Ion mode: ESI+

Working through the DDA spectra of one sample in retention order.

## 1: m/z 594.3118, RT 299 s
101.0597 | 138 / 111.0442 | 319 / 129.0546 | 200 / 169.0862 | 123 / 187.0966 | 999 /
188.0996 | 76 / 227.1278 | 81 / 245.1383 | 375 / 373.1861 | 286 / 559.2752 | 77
C27H48NO13+; most likely C27H44O13 as [M+NH4]+. No structure assigned. Likely class: Carboxylic acids and derivatives. (p = 0.97).
Annotated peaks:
- 559.2752: C27H43O12+
- 373.1861: C18H29O8+
- 245.1383: C12H21O5+
- 227.1278: C12H19O4+
- 187.0966: C9H15O4+
- 169.0862: C9H13O3+
- 129.0546: C6H9O3+
- 111.0442: C6H7O2+
- 101.0597: C5H9O2+

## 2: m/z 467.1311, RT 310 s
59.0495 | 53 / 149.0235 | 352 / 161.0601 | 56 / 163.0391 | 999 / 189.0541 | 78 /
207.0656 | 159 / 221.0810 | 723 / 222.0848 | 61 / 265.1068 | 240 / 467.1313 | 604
C23H24NaO9+; most likely C23H24O9 as [M+Na]+. No structure assigned. This ion alone may not settle the call. (p = 0.92).
Annotated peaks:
- 467.1313: C23H24NaO9+ (precursor)
- 265.1068: C14H17O5+
- 221.0810: C12H13O4+
- 207.0656: C11H11O4+
- 189.0541: C11H9O3+
- 163.0391: C9H7O3+
- 161.0601: C10H9O2+
- 149.0235: C8H5O3+
- 59.0495: C3H7O+

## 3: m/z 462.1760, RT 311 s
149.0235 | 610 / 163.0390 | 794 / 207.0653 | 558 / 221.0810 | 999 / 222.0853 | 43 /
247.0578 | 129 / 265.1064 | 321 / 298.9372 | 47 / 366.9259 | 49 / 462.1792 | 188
C23H28NO9+; most likely C23H24O9 as [M+NH4]+. No structure assigned. (p = 0.98).
Annotated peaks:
- 462.1792: C23H28NO9+ (precursor)
- 265.1064: C14H17O5+
- 221.0810: C12H13O4+
- 207.0653: C11H11O4+
- 163.0390: C9H7O3+
- 149.0235: C8H5O3+

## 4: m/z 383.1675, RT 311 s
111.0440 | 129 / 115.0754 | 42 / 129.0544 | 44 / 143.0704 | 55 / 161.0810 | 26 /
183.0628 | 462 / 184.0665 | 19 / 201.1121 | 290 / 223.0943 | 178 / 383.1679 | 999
C17H28NaO8+; most likely C17H28O8 as [M+Na]+. No structure assigned. (p = 0.99).
Annotated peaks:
- 383.1679: C17H28NaO8+ (precursor)
- 223.0943: C10H16NaO4+
- 201.1121: C10H17O4+
- 183.0628: C7H12NaO4+
- 161.0810: C7H13O4+
- 143.0704: C7H11O3+
- 129.0544: C6H9O3+
- 115.0754: C6H11O2+
- 111.0440: C6H7O2+

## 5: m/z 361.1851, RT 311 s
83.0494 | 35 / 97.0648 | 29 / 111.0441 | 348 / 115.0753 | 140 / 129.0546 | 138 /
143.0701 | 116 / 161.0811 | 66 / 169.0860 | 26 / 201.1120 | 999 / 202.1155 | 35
C17H29O8+; most likely C17H28O8 as [M+H]+. No structure assigned. (p = 0.93).
Annotated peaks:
- 201.1120: C10H17O4+
- 161.0811: C7H13O4+
- 143.0701: C7H11O3+
- 129.0546: C6H9O3+
- 115.0753: C6H11O2+
- 111.0441: C6H7O2+

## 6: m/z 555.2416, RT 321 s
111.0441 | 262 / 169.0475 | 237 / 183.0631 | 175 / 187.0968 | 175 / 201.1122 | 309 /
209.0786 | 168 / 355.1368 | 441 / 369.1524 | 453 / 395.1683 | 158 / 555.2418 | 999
C25H40NaO12+; most likely C25H40O12 as [M+Na]+. No structure assigned. Likely class: Carboxylic acids and derivatives. (p = 0.99).
Annotated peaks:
- 555.2418: C25H40NaO12+ (precursor)
- 395.1683: C18H28NaO8+
- 369.1524: C16H26NaO8+
- 355.1368: C15H24NaO8+
- 209.0786: C9H14NaO4+
- 201.1122: C10H17O4+
- 187.0968: C9H15O4+
- 183.0631: C7H12NaO4+
- 169.0475: C6H10NaO4+
- 111.0441: C6H7O2+

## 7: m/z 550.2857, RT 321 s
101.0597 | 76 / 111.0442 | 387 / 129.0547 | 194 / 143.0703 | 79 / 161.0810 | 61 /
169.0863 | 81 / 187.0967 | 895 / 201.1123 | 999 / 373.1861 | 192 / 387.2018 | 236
C25H44NO12+; most likely C25H40O12 as [M+NH4]+. No structure assigned. (p = 0.99).
Annotated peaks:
- 387.2018: C19H31O8+
- 373.1861: C18H29O8+
- 201.1123: C10H17O4+
- 187.0967: C9H15O4+
- 169.0863: C9H13O3+
- 161.0810: C7H13O4+
- 143.0703: C7H11O3+
- 129.0547: C6H9O3+
- 111.0442: C6H7O2+
- 101.0597: C5H9O2+

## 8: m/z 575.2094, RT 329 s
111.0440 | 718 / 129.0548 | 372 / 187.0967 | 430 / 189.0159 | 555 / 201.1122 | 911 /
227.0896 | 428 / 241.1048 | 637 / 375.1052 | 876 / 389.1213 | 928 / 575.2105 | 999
C27H36NaO12+; most likely C27H36O12 as [M+Na]+. No structure assigned. (p = 0.96).
Annotated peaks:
- 575.2105: C27H36NaO12+ (precursor)
- 389.1213: C18H22NaO8+
- 375.1052: C17H20NaO8+
- 241.1048: C10H18NaO5+
- 227.0896: C9H16NaO5+
- 201.1122: C10H17O4+
- 189.0159: C8H6NaO4+
- 187.0967: C9H15O4+
- 129.0548: C6H9O3+
- 111.0440: C6H7O2+
